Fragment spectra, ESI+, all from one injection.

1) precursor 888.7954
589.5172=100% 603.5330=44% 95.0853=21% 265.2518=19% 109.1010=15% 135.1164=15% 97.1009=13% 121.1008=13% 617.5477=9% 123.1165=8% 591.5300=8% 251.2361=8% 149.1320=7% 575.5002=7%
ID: triacylglycerol; TG 53:3; C56H102O6; [M+NH4]+. It comes off at 71.1 min.
Peak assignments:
617.5477 = C40H73O4+
603.5330 = C39H71O4+
591.5300 = C38H71O4+
589.5172 = C38H69O4+
575.5002 = C37H67O4+
265.2518 = C18H33O+
251.2361 = C17H31O+
149.1320 = C11H17+
135.1164 = C10H15+
123.1165 = C9H15+
121.1008 = C9H13+
109.1010 = C8H13+
97.1009 = C7H13+
95.0853 = C7H11+

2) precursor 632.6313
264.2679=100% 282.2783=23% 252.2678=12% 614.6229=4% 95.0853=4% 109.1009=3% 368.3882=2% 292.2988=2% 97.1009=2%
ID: ceramide; Cer 18:1;O2/24:0; C42H83NO3; [M+H-H2O]+. It comes off at 64.0 min.
Peak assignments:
614.6229 = C42H80NO+ (loss of H2O)
282.2783 = C18H36NO+
264.2679 = C18H34N+
252.2678 = C17H34N+

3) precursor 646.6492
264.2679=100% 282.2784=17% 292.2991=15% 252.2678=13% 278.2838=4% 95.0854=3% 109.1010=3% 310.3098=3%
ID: [M+H-H2O]+ of Cer 18:1;O2/25:0, C43H85NO3 (rule-based lipid annotation). It comes off at 66.8 min.
Peak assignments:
292.2991 = C20H38N+
282.2784 = C18H36NO+
264.2679 = C18H34N+
252.2678 = C17H34N+

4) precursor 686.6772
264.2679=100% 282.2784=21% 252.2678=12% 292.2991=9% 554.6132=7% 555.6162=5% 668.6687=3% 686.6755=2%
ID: Cer 18:1;O2/28:1, C46H89NO3, [M+H-H2O]+; ceramide by its class-specific fragments. It comes off at 67.4 min.
Peak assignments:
686.6755 = C46H88NO2+ (precursor)
292.2991 = C20H38N+
282.2784 = C18H36NO+
264.2679 = C18H34N+
252.2678 = C17H34N+

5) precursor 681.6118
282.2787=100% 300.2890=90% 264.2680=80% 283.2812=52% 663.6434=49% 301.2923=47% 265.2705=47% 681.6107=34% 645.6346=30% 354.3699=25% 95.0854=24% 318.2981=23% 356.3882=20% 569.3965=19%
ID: Ion formula C41H81N2O5+; adduct and structure open. Another ion of the same compound would help confirm this. (p = 0.95). It comes off at 64.1 min.
Peak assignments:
681.6107 = C41H81N2O5+ (precursor)
356.3882 = C23H50NO+
354.3699 = C23H48NO+
318.2981 = C18H40NO3+
300.2890 = C18H38NO2+
282.2787 = C18H36NO+
264.2680 = C18H34N+
95.0854 = C7H11+

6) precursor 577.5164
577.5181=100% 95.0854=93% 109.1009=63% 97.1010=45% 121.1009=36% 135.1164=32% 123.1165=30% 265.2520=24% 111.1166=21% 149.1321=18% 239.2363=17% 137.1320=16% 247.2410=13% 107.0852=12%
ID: Ion formula C37H69O4+; adduct and structure open. Class: Glycerolipids. (p = 1.00). It comes off at 70.7 min.
Peak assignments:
577.5181 = C37H69O4+ (precursor)
265.2520 = C18H33O+
247.2410 = C18H31+
239.2363 = C16H31O+
149.1321 = C11H17+
137.1320 = C10H17+
135.1164 = C10H15+
123.1165 = C9H15+
121.1009 = C9H13+
111.1166 = C8H15+
109.1009 = C8H13+
107.0852 = C8H11+
97.1010 = C7H13+
95.0854 = C7H11+

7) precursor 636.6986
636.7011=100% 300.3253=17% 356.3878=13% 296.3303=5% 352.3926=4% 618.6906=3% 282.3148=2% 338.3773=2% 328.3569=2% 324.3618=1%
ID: Tentative composition C43H90NO+. (p = 0.66). It comes off at 70.5 min.
Peak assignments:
636.7011 = C43H90NO+ (precursor)
618.6906 = C43H88N+ (loss of H2O)
356.3878 = C23H50NO+
352.3926 = C24H50N+
338.3773 = C23H48N+
328.3569 = C21H46NO+
324.3618 = C22H46N+
300.3253 = C19H42NO+
296.3303 = C20H42N+
282.3148 = C19H40N+

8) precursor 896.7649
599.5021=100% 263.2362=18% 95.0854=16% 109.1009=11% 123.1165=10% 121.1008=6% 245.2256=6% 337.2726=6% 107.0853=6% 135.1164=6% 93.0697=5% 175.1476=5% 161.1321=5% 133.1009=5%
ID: [M+NH4]+ of TG 54:6, C57H98O6 (rule-based lipid annotation). It comes off at 69.6 min.
Peak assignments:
599.5021 = C39H67O4+
337.2726 = C21H37O3+
263.2362 = C18H31O+
245.2256 = C18H29+
175.1476 = C13H19+
161.1321 = C12H17+
135.1164 = C10H15+
133.1009 = C10H13+
123.1165 = C9H15+
121.1008 = C9H13+
109.1009 = C8H13+
107.0853 = C8H11+
95.0854 = C7H11+
93.0697 = C7H9+

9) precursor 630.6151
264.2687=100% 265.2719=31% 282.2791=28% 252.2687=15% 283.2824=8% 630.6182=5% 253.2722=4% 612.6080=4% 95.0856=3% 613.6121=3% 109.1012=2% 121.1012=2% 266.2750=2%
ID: [M+H-H2O]+ of Cer 18:1;O2/24:1, C42H81NO3 (rule-based lipid annotation). It comes off at 64.3 min.
Peak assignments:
630.6182 = C42H80NO2+ (precursor)
282.2791 = C18H36NO+
264.2687 = C18H34N+
252.2687 = C17H34N+

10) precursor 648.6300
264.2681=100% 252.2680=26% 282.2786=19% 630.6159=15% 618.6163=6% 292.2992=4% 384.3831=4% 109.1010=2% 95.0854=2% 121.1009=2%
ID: Level 3: Cer 18:1;O2/24:1 | C42H81NO3 | [M+H]+. It comes off at 65.1 min.
Peak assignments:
630.6159 = C42H80NO2+ (loss of H2O)
618.6163 = C41H80NO2+ (loss of CH2O)
292.2992 = C20H38N+
282.2786 = C18H36NO+
264.2681 = C18H34N+
252.2680 = C17H34N+

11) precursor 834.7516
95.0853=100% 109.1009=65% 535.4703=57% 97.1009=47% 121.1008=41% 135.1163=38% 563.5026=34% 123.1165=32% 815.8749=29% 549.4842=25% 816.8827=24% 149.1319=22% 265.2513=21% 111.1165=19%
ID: [M+NH4]+ of TG 49:2, C52H96O6 (rule-based lipid annotation). It comes off at 70.3 min.
Peak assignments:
563.5026 = C36H67O4+
549.4842 = C35H65O4+
535.4703 = C34H63O4+
265.2513 = C18H33O+
149.1319 = C11H17+
135.1163 = C10H15+
123.1165 = C9H15+
121.1008 = C9H13+
111.1165 = C8H15+
109.1009 = C8H13+
97.1009 = C7H13+
95.0853 = C7H11+

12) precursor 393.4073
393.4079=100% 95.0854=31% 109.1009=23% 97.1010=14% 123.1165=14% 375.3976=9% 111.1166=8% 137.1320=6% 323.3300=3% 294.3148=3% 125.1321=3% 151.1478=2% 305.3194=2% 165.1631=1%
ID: Ion C27H53O+, likely [M+H]+ of C27H52O; structure open. (p = 0.86). It comes off at 65.4 min.
Peak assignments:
393.4079 = C27H53O+ (precursor)
375.3976 = C27H51+ (loss of H2O)
323.3300 = C22H43O+ (loss of C5H10)
305.3194 = C22H41+ (loss of C5H12O)
165.1631 = C12H21+
151.1478 = C11H19+
137.1320 = C10H17+
125.1321 = C9H17+
123.1165 = C9H15+
111.1166 = C8H15+
109.1009 = C8H13+
97.1010 = C7H13+
95.0854 = C7H11+
Ranked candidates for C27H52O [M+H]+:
9% heptacos-18-en-2-one, CCCCCCCCC=CCCCCCCCCCCCCCCCC(C)=O
4% CCCCCCCCC=CCCCCCCCCCCCC(=O)CCCCC (in silico)
3% heptacos-18-en-10-one, CCCCCCCCC=CCCCCCCCC(=O)CCCCCCCCC
3% CCCCCCCCC=CCCCCCCCCCCCCCC(=O)CCC (in silico)
81% none of these

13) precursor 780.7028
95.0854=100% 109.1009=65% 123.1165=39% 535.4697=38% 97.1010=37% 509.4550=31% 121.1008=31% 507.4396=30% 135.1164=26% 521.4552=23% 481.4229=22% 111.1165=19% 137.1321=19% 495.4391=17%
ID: Level 3: TG 45:1 | C48H90O6 | [M+NH4]+. It comes off at 69.4 min.
Peak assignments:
535.4697 = C34H63O4+
521.4552 = C33H61O4+
509.4550 = C32H61O4+
507.4396 = C32H59O4+
495.4391 = C31H59O4+
481.4229 = C30H57O4+
137.1321 = C10H17+
135.1164 = C10H15+
123.1165 = C9H15+
121.1008 = C9H13+
111.1165 = C8H15+
109.1009 = C8H13+
97.1010 = C7H13+
95.0854 = C7H11+

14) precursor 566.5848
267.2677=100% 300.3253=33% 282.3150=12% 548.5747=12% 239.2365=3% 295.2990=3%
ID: Ion C37H76NO2+, likely [M+H]+ of C37H75NO2; structure open. (p = 0.91). It comes off at 64.0 min.
Peak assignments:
548.5747 = C37H74NO+ (loss of H2O)
300.3253 = C19H42NO+
282.3150 = C19H40N+
267.2677 = C18H35O+

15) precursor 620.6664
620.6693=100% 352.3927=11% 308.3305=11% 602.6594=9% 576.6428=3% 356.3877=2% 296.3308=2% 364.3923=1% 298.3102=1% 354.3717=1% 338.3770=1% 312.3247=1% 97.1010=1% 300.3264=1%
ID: Ion C42H86NO+, likely [M+H]+ of C42H85NO; structure open. (p = 0.72). It comes off at 70.5 min.
Peak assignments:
620.6693 = C42H86NO+ (precursor)
602.6594 = C42H84N+ (loss of H2O)
576.6428 = C40H82N+ (loss of C2H4O)
364.3923 = C25H50N+
356.3877 = C23H50NO+
354.3717 = C23H48NO+
352.3927 = C24H50N+
338.3770 = C23H48N+
312.3247 = C20H42NO+
308.3305 = C21H42N+
300.3264 = C19H42NO+
298.3102 = C19H40NO+
296.3308 = C20H42N+
97.1010 = C7H13+

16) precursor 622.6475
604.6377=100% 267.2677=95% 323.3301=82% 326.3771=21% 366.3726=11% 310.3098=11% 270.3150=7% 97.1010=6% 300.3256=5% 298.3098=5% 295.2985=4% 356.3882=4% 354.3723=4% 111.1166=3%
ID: Tentative composition C41H84NO2+. (p = 0.86). It comes off at 67.7 min.
Peak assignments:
604.6377 = C41H82NO+ (loss of H2O)
366.3726 = C24H48NO+
326.3771 = C22H48N+
323.3301 = C22H43O+
310.3098 = C20H40NO+
300.3256 = C19H42NO+
298.3098 = C19H40NO+
270.3150 = C18H40N+
267.2677 = C18H35O+
97.1010 = C7H13+

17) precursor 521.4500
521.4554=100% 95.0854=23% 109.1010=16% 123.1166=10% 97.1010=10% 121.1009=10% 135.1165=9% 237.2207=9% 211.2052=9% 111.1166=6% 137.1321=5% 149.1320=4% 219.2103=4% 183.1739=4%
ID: Ion C33H61O4+, likely [M+H-H2O]+ of C33H62O5; structure open. (p = 0.95). It comes off at 69.9 min.
Peak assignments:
521.4554 = C33H61O4+ (precursor)
237.2207 = C16H29O+
219.2103 = C16H27+
211.2052 = C14H27O+
183.1739 = C12H23O+
149.1320 = C11H17+
137.1321 = C10H17+
135.1165 = C10H15+
123.1166 = C9H15+
121.1009 = C9H13+
111.1166 = C8H15+
109.1010 = C8H13+
97.1010 = C7H13+
95.0854 = C7H11+

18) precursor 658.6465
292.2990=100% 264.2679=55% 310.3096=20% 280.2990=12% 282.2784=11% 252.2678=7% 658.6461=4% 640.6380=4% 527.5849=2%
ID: Cer 44:2;O2, C44H85NO3, [M+H-H2O]+; ceramide by its class-specific fragments. It comes off at 65.8 min.
Peak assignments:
658.6461 = C44H84NO2+ (precursor)
310.3096 = C20H40NO+
292.2990 = C20H38N+
282.2784 = C18H36NO+
280.2990 = C19H38N+
264.2679 = C18H34N+
252.2678 = C17H34N+

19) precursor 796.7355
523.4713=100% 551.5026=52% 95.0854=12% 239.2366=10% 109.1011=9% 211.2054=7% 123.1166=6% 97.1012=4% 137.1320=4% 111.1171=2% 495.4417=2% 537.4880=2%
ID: Level 3: TG 46:0 | C49H94O6 | [M+NH4]+. It comes off at 70.6 min.
Peak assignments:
551.5026 = C35H67O4+
523.4713 = C33H63O4+
239.2366 = C16H31O+
211.2054 = C14H27O+
123.1166 = C9H15+
109.1011 = C8H13+
97.1012 = C7H13+
95.0854 = C7H11+

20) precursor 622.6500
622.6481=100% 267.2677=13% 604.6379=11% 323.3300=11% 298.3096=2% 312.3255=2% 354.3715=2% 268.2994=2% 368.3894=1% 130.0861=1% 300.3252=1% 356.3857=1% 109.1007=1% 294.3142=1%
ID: Ion C41H84NO2+, likely [M+H]+ of C41H83NO2; structure open. (p = 0.86). It comes off at 66.7 min.
Peak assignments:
622.6481 = C41H84NO2+ (precursor)
604.6379 = C41H82NO+ (loss of H2O)
368.3894 = C24H50NO+
356.3857 = C23H50NO+
354.3715 = C23H48NO+
323.3300 = C22H43O+
312.3255 = C20H42NO+
300.3252 = C19H42NO+
298.3096 = C19H40NO+
294.3142 = C20H40N+
268.2994 = C18H38N+
267.2677 = C18H35O+
130.0861 = C6H12NO2+
109.1007 = C8H13+

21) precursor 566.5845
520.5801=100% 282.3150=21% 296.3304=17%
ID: Ion C37H76NO2+, likely [M+H]+ of C37H75NO2; structure open. Class: Carboxylic acids and derivatives. (p = 0.96). It comes off at 70.8 min.
Peak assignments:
520.5801 = C36H74N+ (loss of CH2O2)
296.3304 = C20H42N+
282.3150 = C19H40N+
Ranked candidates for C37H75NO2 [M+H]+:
9% CCCCCCCCCCCCCCCCCCNC(CCCCCCCCCCCCCCCCC)C(=O)O (in silico)
6% CCCCCCCCCCCCCCCCCCC(NCCCCCCCCCCCCCCCCC)C(=O)O (in silico)
3% CCCCCCCCCCCCCCCCCCCC(NCCCCCCCCCCCCCCCC)C(=O)O (in silico)
82% none of these

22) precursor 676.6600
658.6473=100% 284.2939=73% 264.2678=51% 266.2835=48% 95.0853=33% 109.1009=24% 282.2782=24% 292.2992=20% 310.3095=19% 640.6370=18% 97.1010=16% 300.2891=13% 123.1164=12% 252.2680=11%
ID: [M+H]+ of Cer 44:2;O2, C44H85NO3 (rule-based lipid annotation). It comes off at 65.2 min.
Peak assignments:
658.6473 = C44H84NO2+ (loss of H2O)
640.6370 = C44H82NO+ (loss of 2 H2O)
310.3095 = C20H40NO+
300.2891 = C18H38NO2+
292.2992 = C20H38N+
284.2939 = C18H38NO+
282.2782 = C18H36NO+
266.2835 = C18H36N+
264.2678 = C18H34N+
252.2680 = C17H34N+
123.1164 = C9H15+
109.1009 = C8H13+
97.1010 = C7H13+
95.0853 = C7H11+

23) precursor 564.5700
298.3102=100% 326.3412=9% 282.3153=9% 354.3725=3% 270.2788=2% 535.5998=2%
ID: Ion formula C37H74NO2+; adduct and structure open. (p = 0.98). It comes off at 68.8 min.
Peak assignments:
326.3412 = C21H44NO+
298.3102 = C19H40NO+
282.3153 = C19H40N+

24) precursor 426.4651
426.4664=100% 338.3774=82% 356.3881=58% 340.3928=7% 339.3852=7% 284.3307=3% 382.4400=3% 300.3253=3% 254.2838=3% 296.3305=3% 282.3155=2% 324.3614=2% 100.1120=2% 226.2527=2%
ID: Ion formula C28H60NO+; adduct and structure open. Class: Organonitrogen compounds. (p = 0.98). It comes off at 68.4 min.
Peak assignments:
426.4664 = C28H60NO+ (precursor)
356.3881 = C23H50NO+ (loss of C5H10)
340.3928 = C23H50N+ (loss of C5H10O)
338.3774 = C23H48N+ (loss of C5H12O)

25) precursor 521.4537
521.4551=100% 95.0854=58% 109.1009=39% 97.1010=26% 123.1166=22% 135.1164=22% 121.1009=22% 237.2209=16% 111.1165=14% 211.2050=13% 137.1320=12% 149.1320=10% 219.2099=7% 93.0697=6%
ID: Ion formula C33H61O4+; adduct and structure open. Class: Glycerolipids. (p = 1.00). It comes off at 68.9 min.
Peak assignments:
521.4551 = C33H61O4+ (precursor)
237.2209 = C16H29O+
219.2099 = C16H27+
211.2050 = C14H27O+
149.1320 = C11H17+
137.1320 = C10H17+
135.1164 = C10H15+
123.1166 = C9H15+
121.1009 = C9H13+
111.1165 = C8H15+
109.1009 = C8H13+
97.1010 = C7H13+
95.0854 = C7H11+
93.0697 = C7H9+

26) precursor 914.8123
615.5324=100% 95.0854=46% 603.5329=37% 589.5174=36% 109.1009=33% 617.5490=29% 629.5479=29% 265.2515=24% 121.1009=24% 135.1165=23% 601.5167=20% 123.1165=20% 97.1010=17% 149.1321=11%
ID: Lipid: TG 55:4 (C58H104O6, [M+NH4]+). It comes off at 71.3 min.
Peak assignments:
629.5479 = C41H73O4+
617.5490 = C40H73O4+
615.5324 = C40H71O4+
603.5329 = C39H71O4+
601.5167 = C39H69O4+
589.5174 = C38H69O4+
265.2515 = C18H33O+
149.1321 = C11H17+
135.1165 = C10H15+
123.1165 = C9H15+
121.1009 = C9H13+
109.1009 = C8H13+
97.1010 = C7H13+
95.0854 = C7H11+

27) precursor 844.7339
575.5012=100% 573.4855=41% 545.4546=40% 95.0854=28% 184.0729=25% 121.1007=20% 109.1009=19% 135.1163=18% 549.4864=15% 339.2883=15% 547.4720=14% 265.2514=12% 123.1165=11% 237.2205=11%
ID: triacylglycerol; TG 50:4; C53H94O6; [M+NH4]+. It comes off at 69.8 min.
Peak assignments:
575.5012 = C37H67O4+
573.4855 = C37H65O4+
549.4864 = C35H65O4+
547.4720 = C35H63O4+
545.4546 = C35H61O4+
339.2883 = C21H39O3+
265.2514 = C18H33O+
237.2205 = C16H29O+
135.1163 = C10H15+
123.1165 = C9H15+
121.1007 = C9H13+
109.1009 = C8H13+
95.0854 = C7H11+

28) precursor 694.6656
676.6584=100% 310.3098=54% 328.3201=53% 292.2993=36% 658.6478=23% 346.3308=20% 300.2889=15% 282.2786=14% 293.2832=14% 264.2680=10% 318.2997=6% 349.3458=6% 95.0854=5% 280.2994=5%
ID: Ion C44H88NO4+, likely [M+H]+ of C44H87NO4; structure open. (p = 0.96). It comes off at 64.9 min.
Peak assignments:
676.6584 = C44H86NO3+ (loss of H2O)
658.6478 = C44H84NO2+ (loss of 2 H2O)
349.3458 = C24H45O+
346.3308 = C20H44NO3+
328.3201 = C20H42NO2+
318.2997 = C18H40NO3+
310.3098 = C20H40NO+
300.2889 = C18H38NO2+
293.2832 = C20H37O+
292.2993 = C20H38N+
282.2786 = C18H36NO+
280.2994 = C19H38N+
264.2680 = C18H34N+
95.0854 = C7H11+

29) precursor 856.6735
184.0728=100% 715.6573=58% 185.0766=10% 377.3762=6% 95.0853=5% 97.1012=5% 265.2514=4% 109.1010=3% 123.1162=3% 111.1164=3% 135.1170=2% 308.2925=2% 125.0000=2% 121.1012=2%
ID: Ion formula C49H95NO8P+; adduct and structure open. (p = 0.99). It comes off at 66.1 min.
Peak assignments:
715.6573 = C47H87O4+
377.3762 = C26H49O+
265.2514 = C18H33O+
184.0728 = C5H15NO4P+
97.1012 = C7H13+
95.0853 = C7H11+

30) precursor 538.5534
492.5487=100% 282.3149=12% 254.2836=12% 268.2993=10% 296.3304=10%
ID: Ion C35H72NO2+, likely [M+H]+ of C35H71NO2; structure open. Class: Carboxylic acids and derivatives. (p = 0.99). It comes off at 69.8 min.
Peak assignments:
492.5487 = C34H70N+ (loss of CH2O2)
296.3304 = C20H42N+
282.3149 = C19H40N+
268.2993 = C18H38N+
254.2836 = C17H36N+
Ranked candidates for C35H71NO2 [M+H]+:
5% CCCCCCCCCCCCCCCCCC(NCCCCCCCCCCCCCCCC)C(=O)O (in silico)
4% CCCCCCCCCCCCCCCCCCNC(CCCCCCCCCCCCCCC)C(=O)O (in silico)
3% CCCCCCCCCCCCCCCCCCC(NCCCCCCCCCCCCCCC)C(=O)O (in silico)
88% none of these

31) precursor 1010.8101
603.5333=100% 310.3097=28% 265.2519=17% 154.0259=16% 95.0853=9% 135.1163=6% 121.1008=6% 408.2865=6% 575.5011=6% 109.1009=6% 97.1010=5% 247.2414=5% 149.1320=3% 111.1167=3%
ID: Ion C59H113NO9P+, likely [M+H]+ of C59H112NO9P; structure open. Class: Glycerophospholipids. (p = 0.91). It comes off at 66.7 min.
Peak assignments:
603.5333 = C39H71O4+
575.5011 = C37H67O4+
310.3097 = C20H40NO+
265.2519 = C18H33O+
247.2414 = C18H31+
154.0259 = C3H9NO4P+
135.1163 = C10H15+
121.1008 = C9H13+
109.1009 = C8H13+
97.1010 = C7H13+
95.0853 = C7H11+
Ranked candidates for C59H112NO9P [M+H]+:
44% CCCCCCCCC=CCCCCCCCC(=O)OCC(COP(=O)(O)OCCNC(=O)CCCCCCCCCCCCCCCCC)OC(=O)CCCCCCCC=CCCCCCCCC
56% none of these

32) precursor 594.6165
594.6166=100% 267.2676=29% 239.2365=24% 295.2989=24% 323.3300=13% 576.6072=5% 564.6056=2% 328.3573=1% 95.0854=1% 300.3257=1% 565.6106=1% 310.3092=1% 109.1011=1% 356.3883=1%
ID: Tentative composition C39H80NO2+. Another ion of the same compound would help confirm this. (p = 0.57). It comes off at 63.9 min.
Peak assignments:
594.6166 = C39H80NO2+ (precursor)
576.6072 = C39H78NO+ (loss of H2O)
564.6056 = C38H78NO+ (loss of CH2O)
323.3300 = C22H43O+
295.2989 = C20H39O+
267.2676 = C18H35O+
239.2365 = C16H31O+

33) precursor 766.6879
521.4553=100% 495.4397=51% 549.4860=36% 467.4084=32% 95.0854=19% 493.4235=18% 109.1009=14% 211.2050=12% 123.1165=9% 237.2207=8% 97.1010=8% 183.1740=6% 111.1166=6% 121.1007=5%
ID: Lipid: TG 44:1 (C47H88O6, [M+NH4]+). It comes off at 68.8 min.
Peak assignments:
549.4860 = C35H65O4+
521.4553 = C33H61O4+
495.4397 = C31H59O4+
493.4235 = C31H57O4+
467.4084 = C29H55O4+
237.2207 = C16H29O+
211.2050 = C14H27O+
183.1740 = C12H23O+
123.1165 = C9H15+
121.1007 = C9H13+
111.1166 = C8H15+
109.1009 = C8H13+
97.1010 = C7H13+
95.0854 = C7H11+

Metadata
Organism or sample type: Homo sapiens
Instrument: LTQ Orbitrap Velos
Study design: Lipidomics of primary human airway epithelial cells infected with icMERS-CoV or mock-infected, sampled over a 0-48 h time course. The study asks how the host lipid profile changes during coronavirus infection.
Sample: method: lipidomics LC-MS/MS positive mode, HSS T3 column, LTQ Orbitrap Velos; treatment: mock infection; material: primary human airway epithelial cells; time: 0 h
Project: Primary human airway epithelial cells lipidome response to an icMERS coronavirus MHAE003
Keywords: omics, lipidomics, MERS-CoV, CoronaMassKB
MassIVE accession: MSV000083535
